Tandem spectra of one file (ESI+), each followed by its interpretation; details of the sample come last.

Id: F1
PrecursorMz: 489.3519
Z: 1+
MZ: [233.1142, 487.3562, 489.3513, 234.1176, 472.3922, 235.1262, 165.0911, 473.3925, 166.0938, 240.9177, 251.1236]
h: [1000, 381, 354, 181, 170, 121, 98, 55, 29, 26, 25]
annotation: ["C12H18NaO3+", null, "C28H50NaO5+ (precursor)", null, null, null, null, null, null, null, null]
Call: C28H50NaO5+; most likely C28H50O5 as [M+Na]+. No structure assigned. RT 9.2 min.

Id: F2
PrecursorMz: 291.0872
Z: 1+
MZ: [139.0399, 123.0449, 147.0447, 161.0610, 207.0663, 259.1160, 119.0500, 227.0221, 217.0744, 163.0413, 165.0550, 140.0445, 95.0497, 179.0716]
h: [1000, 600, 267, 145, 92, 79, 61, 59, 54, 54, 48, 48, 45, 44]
annotation: ["C7H7O3+", "C7H7O2+", "C9H7O2+", "C10H9O2+", "C11H11O4+", null, "C8H7O+", null, null, "C9H7O3+", "C9H9O3+", null, null, "C10H11O3+"]
Call: epicatechin, C15H14O6, [M+H]+, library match (level 2). SMILES Oc1cc(O)c2c(c1)OC(c1ccc(O)c(O)c1)C(O)C2 The isomer 3`,4,4`,5,7-Pentahydroxyflavan (Oc1cc(O)c2c(c1)OC(c1ccc(O)c(O)c1)CC2O) fits about as well. RT 1.5 min.

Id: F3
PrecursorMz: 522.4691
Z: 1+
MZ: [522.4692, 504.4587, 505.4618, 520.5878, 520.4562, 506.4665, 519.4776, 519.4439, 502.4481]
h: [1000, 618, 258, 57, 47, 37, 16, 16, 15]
annotation: ["C29H65NO4P+ (precursor)", "C29H63NO3P+", null, null, null, null, null, null, null]
Call: Level 4: C29H65NO4P+. RT 12.0 min.

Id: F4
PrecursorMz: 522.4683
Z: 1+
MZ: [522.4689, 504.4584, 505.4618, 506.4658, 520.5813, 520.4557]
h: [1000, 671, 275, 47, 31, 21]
annotation: ["C29H65NO4P+ (precursor)", "C29H63NO3P+", null, null, null, null]
Call: The ion is best explained as C29H65NO4P+. RT 11.5 min.

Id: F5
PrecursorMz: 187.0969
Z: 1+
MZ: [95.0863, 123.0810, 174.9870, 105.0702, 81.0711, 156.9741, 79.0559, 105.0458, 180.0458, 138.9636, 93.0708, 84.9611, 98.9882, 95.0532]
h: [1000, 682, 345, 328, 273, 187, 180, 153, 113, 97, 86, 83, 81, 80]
annotation: ["C7H11+", "C8H11O+", null, "C8H9+", "C6H9+", null, "C6H7+", null, null, null, "C7H9+", null, null, null]
Call: C9H15O4+; most likely C9H14O4 as [M+H]+. No structure assigned. RT 2.6 min.

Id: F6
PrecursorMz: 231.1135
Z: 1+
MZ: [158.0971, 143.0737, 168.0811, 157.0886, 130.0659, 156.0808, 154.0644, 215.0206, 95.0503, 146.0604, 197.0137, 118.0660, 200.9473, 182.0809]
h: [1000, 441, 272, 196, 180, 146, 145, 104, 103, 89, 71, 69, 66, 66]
annotation: ["C11H12N+", null, "C12H10N+", null, "C9H8N+", "C11H10N+", "C11H8N+", null, null, "C9H8NO+", null, "C8H8N+", null, null]
Call: [M+H]+ of C13H14N2O2. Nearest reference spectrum Tetrahydroharman-3-carboxylic acid, CC1NC(C(=O)O)Cc2c1[nH]c1ccccc21; the fit is partial, so an isomer is as likely. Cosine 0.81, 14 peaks. RT 2.3 min.

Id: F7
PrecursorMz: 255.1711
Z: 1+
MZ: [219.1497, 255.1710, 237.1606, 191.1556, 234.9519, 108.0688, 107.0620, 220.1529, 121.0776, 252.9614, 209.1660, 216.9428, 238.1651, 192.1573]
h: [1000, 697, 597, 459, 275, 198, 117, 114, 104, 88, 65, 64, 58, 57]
annotation: ["C13H19N2O+", "C13H23N2O3+ (precursor)", "C13H21N2O2+", "C12H19N2+", null, null, "C6H7N2+", null, "C7H9N2+", null, "C12H21N2O+", null, null, null]
Call: C13H23N2O3+; most likely C13H22N2O3 as [M+H]+. No structure assigned. RT 2.5 min.

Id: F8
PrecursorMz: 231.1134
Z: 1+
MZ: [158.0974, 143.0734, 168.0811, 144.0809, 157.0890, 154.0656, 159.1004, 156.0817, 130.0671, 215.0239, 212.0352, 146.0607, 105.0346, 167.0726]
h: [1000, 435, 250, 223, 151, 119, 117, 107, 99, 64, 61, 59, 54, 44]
annotation: ["C11H12N+", null, "C12H10N+", "C10H10N+", null, "C11H8N+", null, "C11H10N+", "C9H8N+", null, null, "C9H8NO+", null, null]
Call: Tentative: Tetrahydroharman-3-carboxylic acid (C13H14N2O2, [M+H]+), CC1NC(C(=O)O)Cc2c1[nH]c1ccccc21, or a close isomer. RT 1.7 min.

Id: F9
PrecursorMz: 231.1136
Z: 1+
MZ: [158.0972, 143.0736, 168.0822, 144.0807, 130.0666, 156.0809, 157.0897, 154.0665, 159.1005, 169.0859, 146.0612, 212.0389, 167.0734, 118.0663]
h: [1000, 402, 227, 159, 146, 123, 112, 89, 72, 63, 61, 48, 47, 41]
annotation: ["C11H12N+", null, "C12H10N+", "C10H10N+", "C9H8N+ indolylmethyl (quinolinium)", "C11H10N+", null, "C11H8N+", null, null, "C9H8NO+", null, null, "C8H8N+"]
Call: Level 2: Tetrahydroharman-3-carboxylic acid | C13H14N2O2 | [M+H]+ | CC1NC(C(=O)O)Cc2c1[nH]c1ccccc21. RT 1.8 min.

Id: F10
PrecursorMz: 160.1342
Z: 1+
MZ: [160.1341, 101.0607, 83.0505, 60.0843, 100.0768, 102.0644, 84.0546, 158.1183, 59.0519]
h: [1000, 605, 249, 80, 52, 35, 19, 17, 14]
annotation: ["C8H18NO2+ (precursor)", "C5H9O2+", "C5H7O+", null, "C5H10NO+", null, null, null, null]
Call: Ion formula C8H18NO2+; adduct and structure open. RT 0.3 min.

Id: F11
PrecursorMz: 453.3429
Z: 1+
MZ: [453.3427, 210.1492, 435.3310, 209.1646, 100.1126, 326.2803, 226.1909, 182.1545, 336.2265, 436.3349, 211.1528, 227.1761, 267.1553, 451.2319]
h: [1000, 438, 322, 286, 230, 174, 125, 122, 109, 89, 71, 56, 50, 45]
annotation: ["C24H45N4O4+ (precursor)", "C12H20NO2+", "C24H43N4O3+", "C12H21N2O+", "C6H14N+", "C18H36N3O2+", "C12H24N3O+", "C11H20NO+", "C18H30N3O3+", null, null, "C12H23N2O2+", null, null]
Call: Ion formula C24H45N4O4+; adduct and structure open. RT 3.3 min.

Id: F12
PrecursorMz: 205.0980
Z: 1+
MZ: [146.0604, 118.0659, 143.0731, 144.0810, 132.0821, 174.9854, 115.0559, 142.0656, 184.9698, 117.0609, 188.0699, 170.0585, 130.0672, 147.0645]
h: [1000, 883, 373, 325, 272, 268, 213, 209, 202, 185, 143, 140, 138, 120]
annotation: ["C9H8NO+", "C8H8N+", null, "C10H10N+", "C9H10N+", null, "C9H7+", "C10H8N+", null, null, "C11H10NO2+", null, "C9H8N+", null]
Call: C11H13N2O2+; most likely C11H12N2O2 as [M+H]+. No structure assigned. RT 0.8 min.
Chance of each structure for C11H12N2O2 [M+H]+: 21% Tryptophan, NC(Cc1c[nH]c2ccccc12)C(=O)O; 79% none of these

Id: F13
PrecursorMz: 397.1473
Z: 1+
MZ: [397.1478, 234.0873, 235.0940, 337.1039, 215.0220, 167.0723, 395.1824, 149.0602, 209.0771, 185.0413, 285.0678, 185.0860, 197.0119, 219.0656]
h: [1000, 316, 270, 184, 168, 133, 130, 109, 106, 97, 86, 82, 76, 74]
annotation: ["C17H26NaO9+ (precursor)", null, "C11H16NaO4+", null, "C8H7O7+", "C9H11O3+", null, "C9H9O2+", "C9H14NaO4+", null, null, null, null, "C10H12NaO4+"]
Call: C17H26NaO9+; most likely C17H26O9 as [M+Na]+. No structure assigned. RT 2.4 min.
Chance of each structure for C17H26O9 [M+Na]+: 18% Dihydrosyringin, COc1cc(CCCO)cc(OC)c1OC1OC(CO)C(O)C(O)C1O; 82% none of these

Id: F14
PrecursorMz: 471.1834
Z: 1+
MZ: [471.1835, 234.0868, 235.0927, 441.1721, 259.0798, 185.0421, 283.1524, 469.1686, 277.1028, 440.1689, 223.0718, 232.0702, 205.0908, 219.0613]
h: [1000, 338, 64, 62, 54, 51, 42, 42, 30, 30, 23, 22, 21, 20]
annotation: ["C20H32NaO11+ (precursor)", null, null, "C19H30NaO10+", null, "C6H10NaO5+", null, null, "C13H18NaO5+", null, null, null, null, "C10H12NaO4+"]
Call: C20H32NaO11+; most likely C20H32O11 as [M+Na]+. No structure assigned. RT 2.8 min.
Chance of each structure for C20H32O11 [M+Na]+: 16% COc1cc(CCCO)cc(OC)c1OC(CO)COC1OC(CO)C(O)C(O)C1O (in silico); 8% COc1cc(OC(CO)COC2OC(CO)C(O)C(O)C2O)c(OC)cc1CCCO; 76% none of these

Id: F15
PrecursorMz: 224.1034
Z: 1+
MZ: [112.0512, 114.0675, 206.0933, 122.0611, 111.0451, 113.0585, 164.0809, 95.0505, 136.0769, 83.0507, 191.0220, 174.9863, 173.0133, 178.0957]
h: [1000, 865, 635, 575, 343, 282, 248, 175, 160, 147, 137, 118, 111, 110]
annotation: ["C4H6N3O+", "C4H8N3O+", "C10H12N3O2+", "C7H8NO+", "C6H7O2+", null, "C8H10N3O+", "C6H7O+", "C8H10NO+", "C5H7O+", null, null, null, null]
Call: C10H14N3O3+; most likely C10H13N3O3 as [M+H]+. No structure assigned. RT 0.5 min.
Chance of each structure for C10H13N3O3 [M+H]+: 11% CN1C(N)=NC(=O)C1Cc1ccc(CO)o1 (in silico); 89% none of these

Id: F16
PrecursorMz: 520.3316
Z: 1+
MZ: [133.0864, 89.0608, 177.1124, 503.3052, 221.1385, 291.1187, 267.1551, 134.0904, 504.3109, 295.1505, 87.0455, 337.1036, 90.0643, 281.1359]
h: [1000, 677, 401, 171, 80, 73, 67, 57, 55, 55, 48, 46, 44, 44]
annotation: ["C6H13O3+", "C4H9O2+", "C8H17O4+", "C22H47O12+", "C10H21O5+", null, null, null, null, null, "C4H7O2+", null, null, null]
Call: [M+NH4]+ of C22H46O12. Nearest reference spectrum undecaethylene glycol, OCCOCCOCCOCCOCCOCCOCCOCCOCCOCCOCCO; the fit is partial, so an isomer is as likely. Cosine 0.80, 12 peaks. RT 3.2 min.

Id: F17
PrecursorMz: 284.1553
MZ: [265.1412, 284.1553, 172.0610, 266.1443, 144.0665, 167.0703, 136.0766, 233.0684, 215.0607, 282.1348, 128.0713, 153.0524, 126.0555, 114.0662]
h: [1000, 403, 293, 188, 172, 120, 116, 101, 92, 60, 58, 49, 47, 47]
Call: Unknown. RT 2.8 min.

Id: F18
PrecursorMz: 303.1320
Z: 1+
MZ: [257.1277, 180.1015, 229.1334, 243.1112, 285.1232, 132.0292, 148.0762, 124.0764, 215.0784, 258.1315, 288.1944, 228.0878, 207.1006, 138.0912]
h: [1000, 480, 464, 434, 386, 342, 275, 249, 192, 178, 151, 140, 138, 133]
annotation: ["C15H17N2O2+", "C10H14NO2+", "C14H17N2O+", "C14H15N2O2+", "C16H17N2O3+", "C4H6NO4+", "C9H10NO+", "C7H10NO+", null, null, null, null, "C12H15O3+", "C8H12NO+"]
Call: C16H19N2O4+; most likely C16H18N2O4 as [M+H]+. No structure assigned. RT 3.9 min.

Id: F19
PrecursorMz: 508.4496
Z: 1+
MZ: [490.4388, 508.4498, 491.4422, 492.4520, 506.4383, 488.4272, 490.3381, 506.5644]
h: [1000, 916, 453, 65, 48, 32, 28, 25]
annotation: ["C28H61NO3P+", "C28H63NO4P+ (precursor)", null, null, null, null, null, null]
Call: Precursor ion composition C28H63NO4P+; no structure assigned. RT 11.2 min.

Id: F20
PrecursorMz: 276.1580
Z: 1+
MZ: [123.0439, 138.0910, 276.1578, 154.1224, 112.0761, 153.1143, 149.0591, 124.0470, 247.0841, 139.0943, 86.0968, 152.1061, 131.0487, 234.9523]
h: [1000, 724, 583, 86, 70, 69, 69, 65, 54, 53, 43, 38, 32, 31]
annotation: ["C7H7O2+", "C8H12NO+", "C16H22NO3+ (precursor)", "C9H16NO+", "C6H10NO+", null, "C9H9O2+", null, null, null, "C5H12N+", "C9H14NO+", "C9H7O+", null]
Call: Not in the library, but it fragments like Piperanine (O=C(C=CCCc1ccc2c(c1)OCO2)N1CCCCC1) offset by -12.0000 = -C. Likely C16H21NO3, observed as [M+H]+. Treat the relationship as a lead only. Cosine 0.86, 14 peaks. RT 4.2 min.

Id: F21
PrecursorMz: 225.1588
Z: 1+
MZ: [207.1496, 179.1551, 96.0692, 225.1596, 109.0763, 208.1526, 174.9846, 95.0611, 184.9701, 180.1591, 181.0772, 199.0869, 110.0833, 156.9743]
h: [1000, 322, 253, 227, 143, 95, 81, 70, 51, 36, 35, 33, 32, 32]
annotation: ["C12H19N2O+", "C11H19N2+", null, "C12H21N2O2+ (precursor)", "C6H9N2+", null, null, "C5H7N2+", null, null, null, null, null, null]
Call: C12H21N2O2+; most likely C12H20N2O2 as [M+H]+. No structure assigned. RT 2.7 min.
Chance of each structure for C12H20N2O2 [M+H]+: 50% 8-(1-methylimidazol-2-yl)octanoic acid, Cn1ccnc1CCCCCCCC(=O)O; 50% none of these

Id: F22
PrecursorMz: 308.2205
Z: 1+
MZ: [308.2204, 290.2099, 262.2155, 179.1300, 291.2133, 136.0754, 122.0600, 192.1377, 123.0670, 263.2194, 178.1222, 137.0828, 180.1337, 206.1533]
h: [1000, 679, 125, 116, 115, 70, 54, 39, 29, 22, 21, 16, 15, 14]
annotation: ["C18H30NO3+ (precursor)", "C18H28NO2+", "C17H28NO+", null, null, "C8H10NO+", "C7H8NO+", "C12H18NO+", null, null, null, null, null, null]
Call: C18H30NO3+; most likely C18H29NO3 as [M+H]+. No structure assigned. Class: Pyridines and derivatives. RT 4.2 min.
Chance of each structure for C18H29NO3 [M+H]+: 7% 1-hydroxy-12-(5-hydroxy-6-methylpyridin-2-yl)dodecan-6-one, Cc1nc(CCCCCCC(=O)CCCCCO)ccc1O; 6% CCCCCc1nc(CCCCCCCC(=O)O)ccc1O (in silico); 87% none of these

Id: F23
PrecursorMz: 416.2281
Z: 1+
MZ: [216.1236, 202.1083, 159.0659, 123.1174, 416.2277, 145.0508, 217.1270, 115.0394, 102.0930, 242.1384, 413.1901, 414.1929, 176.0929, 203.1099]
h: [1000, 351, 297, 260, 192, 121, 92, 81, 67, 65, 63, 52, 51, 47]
annotation: ["C10H18NO4+", "C9H16NO4+", "C7H11O4+", "C9H15+", "C20H34NO8+ (precursor)", "C6H9O4+", null, "C5H7O3+", "C5H12NO+", "C12H20NO4+", null, null, "C7H14NO4+", null]
Call: C20H34NO8+; most likely C20H33NO8 as [M+H]+. No structure assigned. RT 2.9 min.
Chance of each structure for C20H33NO8 [M+H]+: 17% COC(=O)CCC(=O)OCCN1C(C)(C)CC(OC(=O)CCC(=O)O)CC1(C)C (in silico); 83% none of these

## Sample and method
Species: Homo sapiens
Acquired on: impact
Study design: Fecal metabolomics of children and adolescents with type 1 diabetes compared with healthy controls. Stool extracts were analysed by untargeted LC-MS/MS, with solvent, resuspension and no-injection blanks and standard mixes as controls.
Clinical group: healthy
Extract: methanol-water (1:1)
Material: feces
Method: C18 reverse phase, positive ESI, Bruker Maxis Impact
Title: SEED Grants - - Fecal
Repository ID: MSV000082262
